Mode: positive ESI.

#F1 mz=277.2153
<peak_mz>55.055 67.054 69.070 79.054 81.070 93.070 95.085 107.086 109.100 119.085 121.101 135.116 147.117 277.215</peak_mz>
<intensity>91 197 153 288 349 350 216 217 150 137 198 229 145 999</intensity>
<assignment>"C4H7+" "C5H7+" "C5H9+" "C6H7+" "C6H9+" "C7H9+" "C7H11+" "C8H11+" "C8H13+" "C9H11+" "C9H13+" "C10H15+" "C11H15+" "C18H29O2+ precursor"</assignment>
Interpretation: Composition C18H29O2+; not identified further. RT 263 s.

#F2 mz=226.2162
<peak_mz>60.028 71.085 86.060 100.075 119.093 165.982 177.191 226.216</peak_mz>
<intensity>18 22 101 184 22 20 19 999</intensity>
<assignment>"" "C5H11+" "C4H8NO+" "C5H10NO+" "" "" "" "C14H28NO+ precursor"</assignment>
Interpretation: Composition C14H28NO+; not identified further. RT 264 s.

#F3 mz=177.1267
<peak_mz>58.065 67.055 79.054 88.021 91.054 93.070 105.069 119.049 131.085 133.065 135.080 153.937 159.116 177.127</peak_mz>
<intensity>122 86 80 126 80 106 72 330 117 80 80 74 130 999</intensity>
<assignment>"" "C5H7+" "C6H7+ (C6H10O lost)" "" "C7H7+ (C5H10O lost)" "C7H9+ (C5H8O lost)" "C8H9+ (C4H8O lost)" "C8H7O+ (C4H10 lost)" "C10H11+ (C2H6O lost)" "C9H9O+ (C3H8 lost)" "C9H11O+ (C3H6 lost)" "" "C12H15+ (H2O lost)" "C12H17O+ precursor"</assignment>
Interpretation: Composition C12H17O+; not identified further. RT 264 s.

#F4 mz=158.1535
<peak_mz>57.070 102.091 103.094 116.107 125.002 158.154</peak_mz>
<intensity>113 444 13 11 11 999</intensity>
<assignment>"C4H9+" "C5H12NO+ (C4H8 lost)" "" "" "" "C9H20NO+ precursor"</assignment>
Interpretation: Ion C9H20NO+, likely [M+H]+ of C9H19NO; structure open. RT 276 s.

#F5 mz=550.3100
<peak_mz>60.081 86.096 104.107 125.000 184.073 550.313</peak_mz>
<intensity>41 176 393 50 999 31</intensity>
<assignment>"C3H10N+" "C5H12N+" "C5H14NO+" "C2H6O4P+" "C5H15NO4P+" "C26H49NO9P+ precursor"</assignment>
Interpretation: Composition C26H49NO9P+; not identified further. Class: Glycerophospholipids. RT 281 s.

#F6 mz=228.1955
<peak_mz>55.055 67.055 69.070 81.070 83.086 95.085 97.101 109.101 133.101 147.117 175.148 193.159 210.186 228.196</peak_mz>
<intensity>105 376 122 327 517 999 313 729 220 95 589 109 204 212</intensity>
<assignment>"C4H7+" "C5H7+" "C5H9+" "C6H9+" "C6H11+" "C7H11+" "C7H13+" "C8H13+" "C10H13+ (C3H13NO2 lost)" "C11H15+ (C2H11NO2 lost)" "C13H19+ (2 H2O + NH3 lost)" "C13H21O+ (H2O + NH3 lost)" "C13H24NO+ (H2O lost)" "C13H26NO2+ precursor"</assignment>
Interpretation: Composition C13H26NO2+; not identified further. RT 283 s.

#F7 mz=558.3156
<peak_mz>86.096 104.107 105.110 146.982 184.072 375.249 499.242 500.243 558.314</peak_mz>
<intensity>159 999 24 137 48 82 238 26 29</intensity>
<assignment>"C5H12N+" "C5H14NO+" "" "C2H5NaO4P+" "" "C21H36NaO4+" "C23H41NaO8P+ (C3H9N lost)" "" "C26H50NNaO8P+ precursor"</assignment>
Interpretation: Ion C26H50NNaO8P+, likely [M+Na]+ of C26H50NO8P; structure open. Class: Glycerophospholipids. RT 287 s.

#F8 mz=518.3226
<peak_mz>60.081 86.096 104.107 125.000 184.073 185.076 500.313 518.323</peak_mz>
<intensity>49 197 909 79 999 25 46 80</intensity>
<assignment>"C3H10N+" "C5H12N+" "C5H14NO+" "C2H6O4P+" "C5H15NO4P+" "" "C26H47NO6P+ (H2O lost)" "C26H49NO7P+ precursor"</assignment>
Interpretation: [M+H]+ of LPC 18:3, C26H48NO7P (rule-based lipid annotation). RT 287 s.

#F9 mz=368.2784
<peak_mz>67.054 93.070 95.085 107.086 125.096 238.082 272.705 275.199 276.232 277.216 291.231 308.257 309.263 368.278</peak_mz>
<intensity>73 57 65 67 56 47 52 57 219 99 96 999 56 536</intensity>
<assignment>"C5H7+" "C7H9+" "C7H11+" "C8H11+" "C8H13O+" "" "" "C18H27O2+ (C3H11NO2 lost)" "C18H30NO+ (C3H8O3 lost)" "C18H29O2+ (C3H9NO2 lost)" "C19H31O2+ (C2H7NO2 lost)" "C19H34NO2+ (C2H4O2 lost)" "" "C21H38NO4+ precursor"</assignment>
Interpretation: Composition C21H38NO4+; not identified further. RT 290 s.

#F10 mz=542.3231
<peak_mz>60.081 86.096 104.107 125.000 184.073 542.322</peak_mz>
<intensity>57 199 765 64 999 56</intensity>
<assignment>"C3H10N+" "C5H12N+" "C5H14NO+" "C2H6O4P+" "C5H15NO4P+" "C28H49NO7P+ precursor"</assignment>
Interpretation: LPC 20:5, C28H48NO7P, [M+H]+; lysophosphatidylcholine by its class-specific fragments. RT 297 s.

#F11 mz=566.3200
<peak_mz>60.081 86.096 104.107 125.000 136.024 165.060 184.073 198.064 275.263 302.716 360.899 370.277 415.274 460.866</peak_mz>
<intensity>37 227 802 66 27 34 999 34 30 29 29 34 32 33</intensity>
<assignment>"" "C5H12N+" "C5H14NO+" "" "" "" "" "" "" "" "" "" "" ""</assignment>
Interpretation: Composition C28H50NNaO7P+; not identified further. Class: Glycerophospholipids. RT 301 s.

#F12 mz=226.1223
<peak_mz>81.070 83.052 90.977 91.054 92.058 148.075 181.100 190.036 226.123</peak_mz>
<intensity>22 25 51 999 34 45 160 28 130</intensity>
<assignment>"" "" "" "C7H7+" "" "C9H10NO+ (C6H6 lost)" "C14H13+ (CH3NO lost)" "" "C15H16NO+ precursor"</assignment>
Interpretation: Composition C15H16NO+; not identified further. RT 304 s.

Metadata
Species: Mus musculus
Instrument: Q Exactive
Preparation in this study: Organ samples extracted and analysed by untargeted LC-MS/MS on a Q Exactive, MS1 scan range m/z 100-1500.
This injection: material: blood; sex: female
Study: ABX 3D Mouse Plates 22-28
